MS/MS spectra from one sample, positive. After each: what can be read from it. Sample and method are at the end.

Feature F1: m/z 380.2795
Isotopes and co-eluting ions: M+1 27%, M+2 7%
'85.1011': 142 [C6H13+],
'102.1278': 999 [C6H16N+]
The ion is C22H38NO4+. (p = 0.93). tR 6.8 min. Collision energy 30.

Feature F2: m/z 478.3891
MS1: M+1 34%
'88.1121': 999 [C5H14N+]
The ion is C29H52NO4+. Class: Steroids and steroid derivatives. (p = 0.92). tR 6.8 min. Collision energy 30.

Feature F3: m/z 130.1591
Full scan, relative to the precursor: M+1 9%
'74.0964': 102 [C4H12N+ (C4H8 lost)],
'88.1121': 483 [C5H14N+ (C3H6 lost)],
'130.1590': 999 [precursor]
The ion is C8H20N+. Class: Organonitrogen compounds. (p = 1.00). tR 6.8 min. Collision energy 30.

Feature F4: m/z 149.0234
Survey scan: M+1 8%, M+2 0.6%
'93.0338': 30 [C6H5O+ (C2O2 lost)],
'111.0438': 8,
'121.0286': 204 [C7H5O2+ (CO lost)],
'121.0394': 39,
'149.0233': 999 [precursor]
The ion is C8H5O3+. (p = 1.00). tR 6.8 min. Collision energy 30.

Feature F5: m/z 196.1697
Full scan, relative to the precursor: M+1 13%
'81.0699': 6 [C6H9+],
'84.0443': 8 [C4H6NO+],
'95.0854': 7 [C7H11+],
'196.1696': 999 [precursor]
The ion is C12H22NO+. (p = 1.00). tR 6.8 min. Collision energy 30.

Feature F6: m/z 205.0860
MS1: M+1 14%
'149.0233': 999 [C8H5O3+ (C4H8 lost)]
The ion is C12H13O3+. (p = 0.99). tR 6.8 min. Collision energy 30.

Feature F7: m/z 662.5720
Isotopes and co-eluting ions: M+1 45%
'71.0855': 65 [C5H11+],
'79.0543': 47 [C6H7+],
'81.0700': 109 [C6H9+],
'83.0856': 48 [C6H11+],
'85.1012': 75 [C6H13+],
'91.0542': 76 [C7H7+],
'93.0699': 51 [C7H9+],
'95.0856': 128 [C7H11+],
'97.1015': 46 [C7H13+],
'105.0700': 68 [C8H9+],
'109.1011': 61 [C8H13+],
'117.0701': 40 [C9H9+],
'119.0855': 92 [C9H11+],
'121.1014': 51 [C9H13+],
'131.0853': 66 [C10H11+],
'133.1012': 77 [C10H13+],
'145.1011': 40 [C11H13+],
'147.1169': 46 [C11H15+],
'171.1165': 62 [C13H15+],
'185.1318': 46 [C14H17+],
'189.1636': 52 [C14H21+],
'203.1794': 198 [C15H23+],
'214.1764': 39,
'269.2265': 144 [C20H29+],
'287.2370': 196 [C20H31O+],
'341.3049': 999 [C21H41O3+],
'361.2735': 186 [C23H37O3+],
'627.5342': 65 [C41H71O4+ (H2O + NH3 lost)]
Level 3: DG 18:0_20:4 | C41H72O5 | [M+NH4]+. tR 6.8 min. Collision energy 30.

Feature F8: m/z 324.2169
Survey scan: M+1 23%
'149.0232': 999 [C8H5O3+],
'205.0857': 132,
'218.9675': 48
The ion is C18H30NO4+. Class: Benzene and substituted derivatives. (p = 0.92). tR 6.9 min. Collision energy 30.

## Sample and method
Organism or sample type: Homo sapiens
Mass spectrometer: Thermo Q Exactive HF hybrid Orbitrap
Study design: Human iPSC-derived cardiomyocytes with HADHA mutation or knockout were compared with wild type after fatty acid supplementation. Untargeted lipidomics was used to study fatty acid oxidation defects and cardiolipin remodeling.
Genotype: wild type
Method: reversed phase C18, positive mode
Time: 12 days
Material: iPSC-derived cardiomyocytes
Mass range: lowmz
Treatment: fatty acid supplementation
Data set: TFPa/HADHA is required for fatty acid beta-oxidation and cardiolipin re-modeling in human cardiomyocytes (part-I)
